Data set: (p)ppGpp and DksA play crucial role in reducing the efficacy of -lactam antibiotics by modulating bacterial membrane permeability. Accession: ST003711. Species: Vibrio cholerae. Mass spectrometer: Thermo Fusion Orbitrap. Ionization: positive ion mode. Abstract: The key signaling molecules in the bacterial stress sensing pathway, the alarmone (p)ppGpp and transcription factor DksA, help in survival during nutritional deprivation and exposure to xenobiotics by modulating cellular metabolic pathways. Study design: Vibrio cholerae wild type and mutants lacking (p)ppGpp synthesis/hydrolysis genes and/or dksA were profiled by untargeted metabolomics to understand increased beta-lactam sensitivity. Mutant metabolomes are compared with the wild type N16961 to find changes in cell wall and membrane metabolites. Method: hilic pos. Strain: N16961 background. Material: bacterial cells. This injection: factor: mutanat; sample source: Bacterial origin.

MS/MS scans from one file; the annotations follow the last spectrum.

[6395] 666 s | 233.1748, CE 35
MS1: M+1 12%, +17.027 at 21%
Very strong (>70%) at m/z 57.034 [C3H5O+].
Strong (30-70%) at m/z 59.050 [C3H7O+].
Weak (<10%) at m/z 97.062 215.209.
[6400] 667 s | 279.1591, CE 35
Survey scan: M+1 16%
Very strong (>70%) at m/z 149.024 [C8H5O3+].
Strong (30-70%) at m/z 59.050 [C3H7O+].
Medium (10-30%) at m/z 57.070 [C4H9+] 103.076 [C5H11O2+] 219.058.
Weak (<10%) at m/z 71.086 [C5H11+] 85.101 [C6H13+] 104.079 121.086 [C5H13O3+] 201.047.
[6409] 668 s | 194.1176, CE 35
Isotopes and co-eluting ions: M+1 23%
Very strong (>70%) at m/z 135.045 [C8H7O2+] 194.118 [precursor].
Strong (30-70%) at m/z 59.050 [C3H7O+] 107.050 [C7H7O+].
Medium (10-30%) at m/z 58.066 [C3H8N+] 65.919 104.946 149.976 149.992 149.999 150.007 155.920 169.058.
[6416] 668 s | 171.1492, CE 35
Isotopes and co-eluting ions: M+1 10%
Very strong (>70%) at m/z 72.045 [C3H6NO+].
Strong (30-70%) at m/z 89.071 [C3H9N2O+] 112.896 171.150 [precursor].
Medium (10-30%) at m/z 50.998 52.013 53.944 55.054 [C4H7+].
[6428] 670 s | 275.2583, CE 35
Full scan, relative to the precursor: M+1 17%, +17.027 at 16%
Very strong (>70%) at m/z 59.050 [C3H7O+].
Strong (30-70%) at m/z 57.070 [C4H9+] 71.086 [C5H11+] 85.102 [C6H13+].
Weak (<10%) at m/z 69.070 117.091 [C6H13O2+].
[6429] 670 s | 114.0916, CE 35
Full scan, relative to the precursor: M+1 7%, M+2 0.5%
Very strong (>70%) at m/z 114.092 [precursor].
Medium (10-30%) at m/z 69.070 [C5H9+] 79.055 [C6H7+].
Weak (<10%) at m/z 55.018 [C3H3O+] 55.055 [C4H7+] 67.055 [C5H7+] 68.050 [C4H6N+] 71.049 [C4H7O+] 72.081 [C4H10N+] 96.081 [C6H10N+] 97.065 [C6H9O+].
[6445] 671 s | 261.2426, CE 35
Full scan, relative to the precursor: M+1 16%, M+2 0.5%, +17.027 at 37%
Very strong (>70%) at m/z 59.050 [C3H7O+].
Strong (30-70%) at m/z 57.070 [C4H9+] 71.086 [C5H11+] 85.102 [C6H13+] 103.076 [C5H11O2+].
Medium (10-30%) at m/z 112.896.
Weak (<10%) at m/z 55.074 119.094 186.948.
[6446] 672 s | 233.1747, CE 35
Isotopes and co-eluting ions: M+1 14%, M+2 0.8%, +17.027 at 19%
Very strong (>70%) at m/z 57.034 [C3H5O+].
Strong (30-70%) at m/z 59.050 [C3H7O+].
Weak (<10%) at m/z 59.051 60.057 79.000 81.071 [C6H9+] 99.081 [C6H11O+] 107.927.
[6454] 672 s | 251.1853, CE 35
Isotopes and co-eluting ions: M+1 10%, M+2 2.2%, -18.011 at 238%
Very strong (>70%) at m/z 59.050 [C3H7O+].
Medium (10-30%) at m/z 57.034 [C3H5O+] 176.876.
Weak (<10%) at m/z 58.050 69.000 94.930 161.140 213.027.
[6462] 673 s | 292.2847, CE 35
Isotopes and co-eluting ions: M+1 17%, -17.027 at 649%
Very strong (>70%) at m/z 59.050 [C3H7O+] 71.086 [C5H11+].
Strong (30-70%) at m/z 57.070 [C4H9+] 85.102 [C6H13+].
Medium (10-30%) at m/z 117.092 [C6H13O2+] 135.102 [C6H15O3+].
Weak (<10%) at m/z 141.164 176.876.
[6470] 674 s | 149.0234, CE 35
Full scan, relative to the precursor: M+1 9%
Very strong (>70%) at m/z 65.039 [C5H5+] 149.024 [precursor].
Strong (30-70%) at m/z 68.996 121.029 [C7H5O2+].
[6477] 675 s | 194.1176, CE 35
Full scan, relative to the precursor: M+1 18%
Very strong (>70%) at m/z 59.050 [C3H7O+] 135.045 [C8H7O2+] 194.118 [precursor].
Strong (30-70%) at m/z 58.065 [C3H8N+] 107.049 [C7H7O+].
Medium (10-30%) at m/z 144.988 149.964 149.971 149.978 149.993 150.000 150.007 150.015.
[6479] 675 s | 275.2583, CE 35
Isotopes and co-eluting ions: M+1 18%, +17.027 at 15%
Very strong (>70%) at m/z 59.050 [C3H7O+].
Strong (30-70%) at m/z 71.086 [C5H11+] 85.102 [C6H13+].
Medium (10-30%) at m/z 57.070 [C4H9+].
Weak (<10%) at m/z 69.070 117.092 [C6H13O2+].
[6480] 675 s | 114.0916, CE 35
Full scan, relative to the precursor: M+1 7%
Very strong (>70%) at m/z 114.092 [precursor].
Medium (10-30%) at m/z 69.070 [C5H9+] 79.055 [C6H7+].
Weak (<10%) at m/z 55.018 [C3H3O+] 55.055 [C4H7+] 61.076 67.055 [C5H7+] 68.050 [C4H6N+] 70.066 [C4H8N+] 77.039 85.033 95.049 96.081 [C6H10N+] 97.065 [C6H9O+].
[6496] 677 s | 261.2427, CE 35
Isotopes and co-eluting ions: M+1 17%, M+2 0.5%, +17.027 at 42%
Very strong (>70%) at m/z 59.050 [C3H7O+].
Strong (30-70%) at m/z 71.086 [C5H11+] 85.102 [C6H13+] 103.076 [C5H11O2+].
Medium (10-30%) at m/z 57.070 [C4H9+] 112.896.
Weak (<10%) at m/z 50.929 57.050 59.947 126.923 133.102 253.832.
[6497] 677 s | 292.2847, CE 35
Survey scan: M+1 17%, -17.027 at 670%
Very strong (>70%) at m/z 59.050 [C3H7O+].
Strong (30-70%) at m/z 57.070 [C4H9+] 71.086 [C5H11+] 85.102 [C6H13+].
Medium (10-30%) at m/z 117.091 [C6H13O2+].
Weak (<10%) at m/z 69.070 135.102 [C6H15O3+].
[6498] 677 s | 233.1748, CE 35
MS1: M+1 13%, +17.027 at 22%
Very strong (>70%) at m/z 57.034 [C3H5O+].
Strong (30-70%) at m/z 59.050 [C3H7O+].
Weak (<10%) at m/z 79.065 81.070 [C6H9+] 83.070 107.926 215.859.
[6504] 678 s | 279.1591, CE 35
Very strong (>70%) at m/z 149.024 [C8H5O3+].
Strong (30-70%) at m/z 59.050 [C3H7O+].
Medium (10-30%) at m/z 57.070 [C4H9+] 71.086 [C5H11+] 103.076 [C5H11O2+] 219.058.
Weak (<10%) at m/z 60.053 85.102 [C6H13+] 104.079 121.029 [C7H5O2+] 121.086 [C5H13O3+] 173.052 201.047.
[6517] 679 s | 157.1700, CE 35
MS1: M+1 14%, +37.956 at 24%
Very strong (>70%) at m/z 58.065 [C3H8N+].
Strong (30-70%) at m/z 140.144 [C9H18N+] 157.170 [precursor].
Medium (10-30%) at m/z 53.975.
Weak (<10%) at m/z 132.877.
[6525] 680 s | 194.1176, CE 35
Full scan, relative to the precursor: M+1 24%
Very strong (>70%) at m/z 135.045 [C8H7O2+].
Strong (30-70%) at m/z 59.049 [C3H7O+] 107.049 [C7H7O+] 194.118 [precursor].
Medium (10-30%) at m/z 58.065 [C3H8N+] 63.024 [C5H3+] 114.958 169.191 179.179.

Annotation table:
6395 (233.1748): The ion is C12H25O4+.
6400 (279.1591): The ion is C16H23O4+. Class: Benzene and substituted derivatives. Confidence 1.00.
Ranked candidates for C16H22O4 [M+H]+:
- Octyl hydrogen phthalate, CCCCCCCCOC(=O)c1ccccc1C(=O)O: 15%
- Diisobutyl phthalate, CC(C)COC(=O)c1ccccc1C(=O)OCC(C)C: 6%
- Dibutyl phthalate, CCCCOC(=O)c1ccccc1C(=O)OCCCC: 5%
- other: 74%
6409 (194.1176): The ion is C11H16NO2+. Confidence 1.00.
Ranked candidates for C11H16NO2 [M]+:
- (4-carboxyphenyl)methyl-trimethylazanium, C[N+](C)(C)Cc1ccc(C(=O)O)cc1: 30%
- other: 70%
6416 (171.1492): C9H19N2O+; most likely C9H18N2O as [M+H]+. No structure assigned. Confidence 0.94.
Ranked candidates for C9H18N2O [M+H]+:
- 3-Cyclohexyl-1,1-dimethylurea, CN(C)C(=O)NC1CCCCC1: 25%
- other: 75%
6428 (275.2583): C16H35O3+; most likely C16H34O3 as [M+H]+. No structure assigned. Confidence 0.99.
Ranked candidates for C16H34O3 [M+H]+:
- 1-(1-decoxypropan-2-yloxy)propan-2-ol, CCCCCCCCCCOCC(C)OCC(C)O: 11%
- CC(C)CCCC(C)CCOCC(C)OCC(C)O (in silico): 8%
- other: 81%
6429 (114.0916): The ion is C6H12NO+.
6445 (261.2426): C15H33O3+; most likely C15H32O3 as [M+H]+. No structure assigned. Class: Organooxygen compounds.
Ranked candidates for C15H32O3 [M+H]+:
- 1-[2-(2-methoxyethoxy)ethoxy]decane, CCCCCCCCCCOCCOCCOC: 45%
- other: 55%
6446 (233.1747): The ion is C12H25O4+. Confidence 0.99.
Ranked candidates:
- C=CCOCC(C)OCC(C)OCC(C)O as [M+H]+: 15%
- Tetrapropylene glycol, CC(O)COC(C)COC(C)COC(C)CO as [M+H-H2O]+: 5%
- other: 80%
6454 (251.1853): The ion is C12H27O5+. This ion alone may not settle the call.
6462 (292.2847): C16H38NO3+; most likely C16H34O3 as [M+NH4]+. No structure assigned.
6470 (149.0234): The ion is C8H5O3+.
6477 (194.1176): The ion is C11H16NO2+.
Ranked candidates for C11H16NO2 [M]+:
- (4-carboxyphenyl)methyl-trimethylazanium, C[N+](C)(C)Cc1ccc(C(=O)O)cc1: 30%
- other: 70%
6479 (275.2583): C16H35O3+; most likely C16H34O3 as [M+H]+. No structure assigned. Confidence 0.99.
Ranked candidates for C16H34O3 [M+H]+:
- 1-(1-decoxypropan-2-yloxy)propan-2-ol, CCCCCCCCCCOCC(C)OCC(C)O: 11%
- CC(C)CCCC(C)CCOCC(C)OCC(C)O (in silico): 8%
- other: 81%
6480 (114.0916): The ion is C6H12NO+.
6496 (261.2427): C15H33O3+; most likely C15H32O3 as [M+H]+. No structure assigned. Class: Organooxygen compounds.
Ranked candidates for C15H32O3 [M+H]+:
- 1-[2-(2-methoxyethoxy)ethoxy]decane, CCCCCCCCCCOCCOCCOC: 45%
- other: 55%
6497 (292.2847): C16H38NO3+; most likely C16H34O3 as [M+NH4]+. No structure assigned.
6498 (233.1748): The ion is C12H25O4+. Confidence 0.98.
Ranked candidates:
- C=CCOCC(C)OCC(C)OCC(C)O as [M+H]+: 5%
- Tetrapropylene glycol, CC(O)COC(C)COC(C)COC(C)CO as [M+H-H2O]+: 5%
- other: 90%
6504 (279.1591): The ion is C16H23O4+. Class: Benzene and substituted derivatives.
Ranked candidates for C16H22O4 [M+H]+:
- Dibutyl phthalate, CCCCOC(=O)c1ccccc1C(=O)OCCCC: 30%
- Octyl hydrogen phthalate, CCCCCCCCOC(=O)c1ccccc1C(=O)O: 6%
- Diisobutyl phthalate, CC(C)COC(=O)c1ccccc1C(=O)OCC(C)C: 6%
- other: 58%
6517 (157.1700): The ion is C9H21N2+.
6525 (194.1176): The ion is C11H16NO2+. Confidence 1.00.
Ranked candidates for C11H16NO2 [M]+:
- (4-carboxyphenyl)methyl-trimethylazanium, C[N+](C)(C)Cc1ccc(C(=O)O)cc1: 33%
- other: 67%
